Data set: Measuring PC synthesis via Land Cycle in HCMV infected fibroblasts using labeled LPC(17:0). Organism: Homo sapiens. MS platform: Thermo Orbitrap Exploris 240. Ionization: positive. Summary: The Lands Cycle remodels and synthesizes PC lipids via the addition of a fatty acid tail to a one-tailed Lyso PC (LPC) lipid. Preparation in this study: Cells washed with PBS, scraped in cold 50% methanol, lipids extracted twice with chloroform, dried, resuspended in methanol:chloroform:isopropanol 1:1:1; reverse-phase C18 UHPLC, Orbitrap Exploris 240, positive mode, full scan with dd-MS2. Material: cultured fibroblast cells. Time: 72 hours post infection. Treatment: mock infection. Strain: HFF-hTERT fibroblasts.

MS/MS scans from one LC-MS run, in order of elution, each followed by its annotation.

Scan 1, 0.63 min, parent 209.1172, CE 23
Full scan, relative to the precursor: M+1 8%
50.0231 ... 22, 70.1035 ... 24, 135.0804 ... 643 (C9H11O+ loss of C3H6O2), 209.1172 ... 999 (precursor)
Result: Composition C12H17O3+; not identified further.

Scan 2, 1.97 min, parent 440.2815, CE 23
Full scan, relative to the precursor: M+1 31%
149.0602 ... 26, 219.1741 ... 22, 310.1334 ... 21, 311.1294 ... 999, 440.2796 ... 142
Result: No annotation.

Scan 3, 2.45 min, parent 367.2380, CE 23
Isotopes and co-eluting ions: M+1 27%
176.1433 ... 620 (C12H18N+ from *C(CC)(Cc1ccccc1)N(C)C), 190.0862 ... 326 (C11H12NO2+ from *C(=O)c1ccc(N2CCOCC2)cc1), 276.1837 ... 16, 294.1852 ... 259 (C20H24NO+ loss of C3H7NO), 322.1802 ... 195 (C21H24NO2+ loss of C2H7N), 322.2023 ... 17, 367.2378 ... 999 (precursor)
Result: Best structure, with high confidence: 2-Benzyl-2-dimethylamino-1-(4-morpholinophenyl)-1-butanone, CCC(Cc1ccccc1)(C(=O)c1ccc(N2CCOCC2)cc1)N(C)C (C23H30N2O2, [M+H]+). Class: Oxazinanes.
Chance of each structure for C23H30N2O2 [M+H]+: 2-Benzyl-2-dimethylamino-1-(4-morpholinophenyl)-1-butanone, CCC(Cc1ccccc1)(C(=O)c1ccc(N2CCOCC2)cc1)N(C)C: 0.93; not listed: 0.07

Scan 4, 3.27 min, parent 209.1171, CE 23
49.0017 ... 22, 95.0856 ... 30 (C7H11+ loss of C5H6O3), 125.0963 ... 21, 135.0804 ... 644 (C9H11O+ loss of C3H6O2), 135.1170 ... 31 (C10H15+ loss of C2H2O3), 149.0234 ... 50, 177.8394 ... 21, 209.1172 ... 999 (precursor)
Result: Composition C12H17O3+; not identified further.

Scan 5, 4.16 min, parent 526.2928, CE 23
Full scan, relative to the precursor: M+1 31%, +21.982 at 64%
57.9786 ... 57, 202.0777 ... 463, 228.9688 ... 254, 278.8085 ... 59, 327.2021 ... 105, 385.2740 ... 999 (C25H37O3+ loss of C2H8NO4P), 468.5103 ... 54, 505.7857 ... 55
Result: Lipid: LPE 22:6 (C27H44NO7P, [M+H]+).

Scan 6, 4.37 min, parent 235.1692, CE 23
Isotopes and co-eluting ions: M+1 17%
56.0491 ... 8, 81.0419 ... 9, 135.0802 ... 16 (C9H11O+ loss of C6H12O), 149.0783 ... 10, 179.1062 ... 16 (C11H15O2+ loss of C4H8), 235.1691 ... 999 (precursor)
Result: Composition C15H23O2+; not identified further.
Chance of each structure for C15H22O2 [M+H]+: C=C1C(=C)C2(C(C)(C)C)CCC3(OCCO3)C12: 0.08; 2-ethyl-4,5,5-trimethyl-2-phenyl-1,3-dioxane, CCC1(c2ccccc2)OCC(C)(C)C(C)O1: 0.03; not listed: 0.89

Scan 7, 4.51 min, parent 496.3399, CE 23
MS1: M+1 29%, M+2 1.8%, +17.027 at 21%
104.1070 ... 259 (C5H14NO+), 184.0733 ... 999 (C5H15NO4P+), 478.3284 ... 125 (C24H49NO6P+ loss of H2O), 496.3395 ... 745 (precursor)
Result: [M+H]+ of LPC 16:0, C24H50NO7P (rule-based lipid annotation).

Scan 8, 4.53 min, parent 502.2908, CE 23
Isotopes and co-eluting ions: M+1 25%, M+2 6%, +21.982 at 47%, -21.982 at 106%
83.9953 ... 42, 104.1072 ... 56 (C5H14NO+), 120.9661 ... 76, 121.1575 ... 37, 123.9709 ... 38, 155.9940 ... 34, 164.0084 ... 390 (C2H8NNaO4P+), 184.0732 ... 48, 202.0894 ... 75, 228.9635 ... 72, 299.0625 ... 52, 339.2892 ... 199 (C21H39O3+ loss of C2H7NNaO4P), 361.2743 ... 91, 373.2249 ... 38, 415.0383 ... 68, 459.2476 ... 999 (C21H41NaO7P+ loss of C2H5N), 502.2901 ... 775 (precursor)
Result: Likely formula C23H46NO7P ([M+Na]+, ion C23H46NNaO7P+). Class: Glycerophospholipids.
